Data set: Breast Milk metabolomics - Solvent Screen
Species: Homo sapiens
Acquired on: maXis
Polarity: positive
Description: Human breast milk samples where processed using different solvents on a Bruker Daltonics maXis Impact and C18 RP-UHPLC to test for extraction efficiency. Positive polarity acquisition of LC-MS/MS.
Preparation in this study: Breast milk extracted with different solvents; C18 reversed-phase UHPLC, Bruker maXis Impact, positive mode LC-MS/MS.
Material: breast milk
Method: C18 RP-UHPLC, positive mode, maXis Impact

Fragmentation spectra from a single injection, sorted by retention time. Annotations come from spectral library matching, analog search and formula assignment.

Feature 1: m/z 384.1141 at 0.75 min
strong (>30%): 252.0724 [C9H10N5O4+] 162.0776 [C7H8N5+]
medium (5-30%): 192.0518 188.0578 136.0617 331.2152 234.0625 206.0694 [C13H8N3+] 253.0706 332.2133 313.2048 233.9832
weak (<5%): 148.0660 91.0581
Identity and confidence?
Tentative: S-N6-succinyladenosine (C14H17N5O8, [M+H]+), O=C(O)CC(Nc1ncnc2c1ncn2C1OC(CO)C(O)C1O)C(=O)O, or a close isomer.

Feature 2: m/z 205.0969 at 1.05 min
strong (>30%): 118.0646 [C8H8N+] 146.0594 [C9H8NO+] 143.0729 132.0822 144.0799 [C10H10N+] 130.0649 [C9H8N+] 170.0605 [C11H8NO+] 115.0530 [C9H7+]
medium (5-30%): 117.0581 159.0927 [C10H11N2+] 142.0651 [C10H8N+] 91.0541 [C7H7+] 184.9713 156.9738
Identity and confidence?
Formula C11H12N2O2, ion [M+H]+. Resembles Tryptophan (NC(Cc1c[nH]c2ccccc12)C(=O)O) but not peak for peak; possibly an isomer.

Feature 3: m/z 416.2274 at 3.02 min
strong (>30%): 202.1069 [C9H16NO4+] 216.1232 [C10H18NO4+] 145.0501 [C6H9O4+] 159.0647 [C7H11O4+] 123.1169 [C9H15+]
medium (5-30%): 416.2281 [precursor] 115.0377 [C5H7O3+] 217.1251 203.1109 228.1230 [C11H18NO4+] 99.0430 [C5H7O2+] 102.0913 [C5H12NO+] 242.1367 [C12H20NO4+] 81.0692 [C6H9+]
Best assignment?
Likely formula C20H33NO8 ([M+H]+, ion C20H34NO8+). Confidence 0.91.
Candidates for C20H33NO8 [M+H]+, with the chance of each: COC(=O)CCC(=O)OC1CC(C)(C)N(CCOC(=O)CCC(=O)O)C(C)(C)C1 (in silico) (0.21); none of these (0.79)

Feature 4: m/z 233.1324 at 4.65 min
strong (>30%): 204.0926 218.1072 191.0859 [C15H11+] 203.0844 [C16H11+] 217.1013 [C17H13+] 178.0803 179.0838 [C14H11+] 190.0758 115.0560 192.0897 141.0691 [C11H9+]
medium (5-30%): 189.0716 155.0850 [C12H11+] 103.0549 [C8H7+]
Annotation?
Composition C18H17+; not identified further. Confidence 1.00.

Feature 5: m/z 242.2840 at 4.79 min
strong (>30%): 142.1598 [C9H20N+] 242.2835 [precursor] 186.2204 [C12H28N+]
medium (5-30%): 184.2067 [C12H26N+] 143.1631 100.1114 [C6H14N+] 200.9503 128.1436 [C8H18N+] 187.2246 155.0025 222.9361 207.0192 130.1568 120.0845
Annotation?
Composition C16H36N+; not identified further. Confidence 0.99.

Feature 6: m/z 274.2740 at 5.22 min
strong (>30%): 274.2743 [precursor]
medium (5-30%): 256.2620 [C16H34NO+] 106.0861 [C4H12NO2+] 102.0903 [C5H12NO+] 230.2463 [C14H32NO+]
weak (<5%): 212.2354 [C14H30N+] 257.2663 88.0757 [C4H10NO+] 168.9184 258.2668 103.1080 116.0177 231.9521 140.9947
Identity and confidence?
Composition C16H36NO2+; not identified further. Confidence 0.96.
Candidates, with the chance of each: Lauryldiethanolamine, CCCCCCCCCCCCN(CCO)CCO as [M+H]+ (0.24); Palmitic acid, CCCCCCCCCCCCCCCC(=O)O as [M+NH4]+ (0.14); none of these (0.62)

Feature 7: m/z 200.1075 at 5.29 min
strong (>30%): 109.0520
medium (5-30%): 108.0439 [C6H6NO+] 106.0644 [C7H8N+] 200.1074 [precursor] 107.0734 185.0833 174.9825 104.0488 [C7H6N+] 156.9631 165.0657 167.0742 183.0711
weak (<5%): 110.0546 155.0447
What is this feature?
Likely formula C13H13NO ([M+H]+, ion C13H14NO+). Class: Benzene and substituted derivatives. Confidence 0.94.

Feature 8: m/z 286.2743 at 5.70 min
strong (>30%): 268.2629 [C17H34NO+]
medium (5-30%): 269.2667 100.0759 [C5H10NO+] 286.2729 [precursor] 201.0547 270.2735
weak (<5%): 86.0613 [C4H8NO+] 106.0854 171.0443 226.2513
What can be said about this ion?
Composition C17H36NO2+; not identified further. Confidence 1.00.

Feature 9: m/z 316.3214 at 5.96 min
strong (>30%): 316.3208 [precursor]
medium (5-30%): 106.0862 88.0755
weak (<5%): 298.3105 [C19H40NO+] 102.0917 299.3117 107.0896
Which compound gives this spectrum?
Composition C19H42NO2+; not identified further. Confidence 1.00.

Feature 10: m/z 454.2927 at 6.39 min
strong (>30%): 313.2732 [C19H37O3+]
medium (5-30%): 314.2748 282.2796 [C18H36NO+] 96.0921 95.0858 [C7H11+] 91.0556 [C7H7+] 239.2410 257.2493 [C16H33O2+] 185.1288 315.2763 97.1001 [C7H13+] 260.8996 200.9410 330.8935
What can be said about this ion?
Lipid: LPE 16:0 (C21H44NO7P, [M+H]+).

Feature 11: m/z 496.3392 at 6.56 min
strong (>30%): 184.0736
medium (5-30%): 104.1067 [C5H14NO+] 496.3383 [precursor] 185.0773 124.9997 [C2H6O4P+] 313.2740 [C19H37O3+]
weak (<5%): 478.3280 [C24H49NO6P+] 166.0610 86.0967
Best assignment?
[M+H]+ of LPC 16:0, C24H50NO7P (rule-based lipid annotation).

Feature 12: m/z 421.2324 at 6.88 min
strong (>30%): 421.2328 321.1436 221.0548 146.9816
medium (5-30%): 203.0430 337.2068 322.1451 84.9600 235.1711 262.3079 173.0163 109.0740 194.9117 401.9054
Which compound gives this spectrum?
No confident match or formula.

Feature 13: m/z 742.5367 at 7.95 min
strong (>30%): 601.5179 [C39H69O4+] 602.5200 603.5309
medium (5-30%): 109.0997 [C8H13+] 265.2502 [C18H33O+] 604.5340 121.0987 263.2361 [C18H31O+] 339.2898 [C21H39O3+] 306.2770 [C20H36NO+] 337.2730 [C21H37O3+] 111.1175 [C8H15+] 123.1172 [C9H15+] 307.2853
Identity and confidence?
Composition C41H77NO8P+; not identified further. Class: Glycerophospholipids. Confidence 0.99.

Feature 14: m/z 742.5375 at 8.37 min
strong (>30%): 601.5190 [C39H69O4+] 602.5220
medium (5-30%): 603.5281 263.2367 [C18H31O+] 95.0852 [C7H11+] 306.2801 [C20H36NO+] 123.1164 [C9H15+] 265.2521 [C18H33O+] 135.1174 [C10H15+]
weak (<5%): 109.1016 [C8H13+] 149.1321 [C11H17+] 97.1019 [C7H13+] 339.2890 [C21H39O3+] 121.1002 [C9H13+]
What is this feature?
Lipid: PE 36:3 (C41H76NO8P, [M+H]+). Only the total of carbons and double bonds is known.

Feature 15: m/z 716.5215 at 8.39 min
strong (>30%): 575.5016 [C37H67O4+] 576.5074
medium (5-30%): 184.0735 [C5H15NO4P+] 577.5085 109.0981 239.2362 [C16H31O+] 263.2389 [C18H31O+] 95.0853 [C7H11+] 123.1168 [C9H15+] 313.2741 [C19H37O3+] 135.1145
weak (<5%): 121.1016 [C9H13+] 306.2800 [C20H36NO+] 137.1299
What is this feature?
Composition C39H75NO8P+; not identified further. Confidence 1.00.

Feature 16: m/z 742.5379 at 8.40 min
strong (>30%): 601.5187 [C39H69O4+] 602.5229
medium (5-30%): 603.5287 263.2375 [C18H31O+] 306.2782 [C20H36NO+] 109.1008 [C8H13+] 135.1169 [C10H15+] 265.2525 [C18H33O+] 339.2864 [C21H39O3+] 337.2743 [C21H37O3+]
weak (<5%): 123.1172 [C9H15+] 95.0852 [C7H11+] 121.1021 [C9H13+] 149.1320
What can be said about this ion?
PE 36:3, C41H76NO8P, [M+H]+; phosphatidylethanolamine by its class-specific fragments. Sum composition; the individual chains are not resolved.

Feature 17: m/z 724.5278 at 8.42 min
strong (>30%): 361.2724 [C23H37O3+] 542.4907 [C36H64NO2+] 666.4821 [C38H69NO6P+] 364.2592 [C18H39NO4P+] 184.0755 [C12H10NO+] 362.2762 543.4927
medium (5-30%): 279.2687 [C19H35O+] 667.4819 146.9821 203.1800 [C15H23+] 175.1447 119.0844 [C9H11+] 129.0565
What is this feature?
Composition C41H75NO7P+; not identified further. Confidence 0.99.

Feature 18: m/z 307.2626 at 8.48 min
strong (>30%): 95.0859 [C7H11+] 121.0988 135.1156 [C10H15+] 109.1017 [C8H13+]
medium (5-30%): 149.1299 93.0709 [C7H9+] 187.1481 81.0704 [C6H9+] 105.0716 131.0860 [C10H11+] 173.1314 107.0877 271.2384 203.1789 [C15H23+]
What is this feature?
Composition C20H35O2+; not identified further. Confidence 1.00.

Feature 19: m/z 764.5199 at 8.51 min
strong (>30%): 164.0082 [C2H8NNaO4P+] 623.4998 [C39H68NaO4+] 601.5171 184.0727 764.5155 [precursor] 602.5206 721.4747 [C39H71NaO8P+] 120.9656 625.5131
medium (5-30%): 624.5054 627.5295 [C39H72NaO4+] 341.3033 [C21H41O3+] 95.0862 [C7H11+] 439.2240
Which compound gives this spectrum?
Composition C41H76NNaO8P+; not identified further. Class: Glycerophospholipids. Confidence 0.98.

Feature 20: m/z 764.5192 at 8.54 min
strong (>30%): 164.0087 [C2H8NNaO4P+] 764.5167 [precursor] 623.5002 120.9675 [C2H2O4P+] 625.5161 184.0734 624.4982
medium (5-30%): 601.5216 721.4800 [C39H71NaO8P+] 602.5211 339.2869 627.5284 722.4775 [C38H70NNaO8P+] 265.2493 [C16H34NaO+]
Best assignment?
Composition C41H76NNaO8P+; not identified further. Class: Glycerophospholipids. Confidence 0.98.

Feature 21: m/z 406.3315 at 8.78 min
strong (>30%): 360.3264 [C24H42NO+] 406.3276 [precursor]
medium (5-30%): 361.3259 250.1789 [C15H24NO2+] 362.3352 221.1696 178.1185 150.0949 219.8825 339.2287 151.0962 183.1191 192.1309 321.2289
What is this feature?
Composition C25H44NO3+; not identified further. Confidence 0.93.

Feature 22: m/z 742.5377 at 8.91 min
strong (>30%): 601.5179 [C39H69O4+] 602.5212
medium (5-30%): 603.5283 265.2513 [C18H33O+] 263.2359 [C18H31O+] 121.1009 [C9H13+] 306.2795 [C20H36NO+] 109.1004 [C8H13+] 135.1176 [C10H15+] 339.2881 [C21H39O3+] 599.5018 [C39H67O4+]
weak (<5%): 337.2749 [C21H37O3+] 95.0864 [C7H11+] 93.0702
Which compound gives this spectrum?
Fragments are those of a phosphatidylethanolamine. Mass fits PE 36:3, C41H76NO8P, as [M+H]+.

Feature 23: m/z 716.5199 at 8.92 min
strong (>30%): 575.5013 [C37H67O4+] 184.0742 576.5069
medium (5-30%): 577.5165 [C37H69O4+] 578.5282 135.1164 [C10H15+] 111.1153 [C8H15+] 95.0862 [C7H11+] 239.2376 [C16H31O+] 123.1172 [C9H15+] 263.2377 [C18H31O+] 121.0996 [C9H13+] 137.1364 184.1025
Identity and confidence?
Composition C39H75NO8P+; not identified further. Confidence 0.97.

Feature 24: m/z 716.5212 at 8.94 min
strong (>30%): 575.5002 [C37H67O4+] 184.0742 577.5134
medium (5-30%): 576.5089 [C33H71NO4P+] 337.2718 [C21H37O3+] 239.2351 [C16H31O+] 578.5233 95.0871 306.2856 175.1494 [C13H19+] 263.2348 [C18H31O+] 81.0707 [C6H9+] 240.2406 264.2497
What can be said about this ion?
Composition C39H75NO8P+; not identified further. Class: Glycerophospholipids. Confidence 0.99.

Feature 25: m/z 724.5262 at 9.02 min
strong (>30%): 361.2742 [C23H37O3+] 364.2598 184.0732 [C5H15NO4P+] 362.2797
medium (5-30%): 269.2295 145.0983 135.1154 [C10H15+] 542.4860 666.4885 [C38H69NO6P+] 109.1012 [C8H13+] 544.5027 583.5076 [C39H67O3+] 266.2853 [C18H36N+] 279.2686 [C19H35O+]
Annotation?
Composition C41H75NO7P+; not identified further. Confidence 0.99.

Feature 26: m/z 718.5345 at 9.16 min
strong (>30%): 184.0734 [C5H15NO4P+] 575.5014 [C37H67O4+] 577.5159 [C37H69O4+] 578.5203 576.5024
medium (5-30%): 95.0853 [C7H11+] 308.2943 [C20H38NO+] 282.2790 [C18H36NO+] 306.2778 [C20H36NO+] 239.2398 137.1350 337.2782 313.2671 265.2669
What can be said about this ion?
Composition C39H77NO8P+; not identified further. Confidence 0.99.

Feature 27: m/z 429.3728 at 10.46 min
strong (>30%): 165.0918 [C10H13O2+]
medium (5-30%): 191.1061 [C12H15O2+] 205.1224 [C13H17O2+] 163.1118 [C11H15O+] 177.0927 219.1361 [C14H19O2+] 429.3701 [precursor] 149.0957 [C10H13O+] 187.1125 [C13H15O+] 175.1124 [C12H15O+] 135.0790 [C9H11O+] 137.0961 [C9H13O+] 427.3131 275.2028 [C18H27O2+]
Annotation?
Composition C29H49O2+; not identified further. Confidence 0.99.
Candidates, with the chance of each: Cc1c(C)c2c(c(C)c1O)C=CC(C)(CCCC(C)CCCC(C)CCCC(C)C)O2 as [M+H]+ (0.12); Tocopherylquinone, CC1=C(C)C(=O)C(CCC(C)(O)CCCC(C)CCCC(C)CCCC(C)C)=C(C)C1=O as [M+H-H2O]+ (0.09); Cc1c(C)c2c(c(C)c1O)CCC(C)(CCCC(C)CCCC(C)CCCC(C)(C)O)O2 as [M+H-H2O]+ (0.04); 13-hydroxy-alpha-tocopherol, Cc1c(C)c2c(c(C)c1O)CCC(C)(CCCC(C)CCCC(C)CCCC(C)CO)O2 as [M+H-H2O]+ (0.03); none of these (0.72)

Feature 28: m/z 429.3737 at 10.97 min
strong (>30%): 165.0916 [C10H13O2+]
medium (5-30%): 205.1226 [C13H17O2+] 163.1118 [C11H15O+] 137.0960 [C9H13O+] 177.0892 [C11H13O2+] 149.0972 [C10H13O+] 166.0915 191.1077 [C12H15O2+] 427.3026 175.1146 164.0848 233.1560 164.1085 429.3677 [precursor]
Best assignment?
Composition C29H49O2+; not identified further. Confidence 0.93.
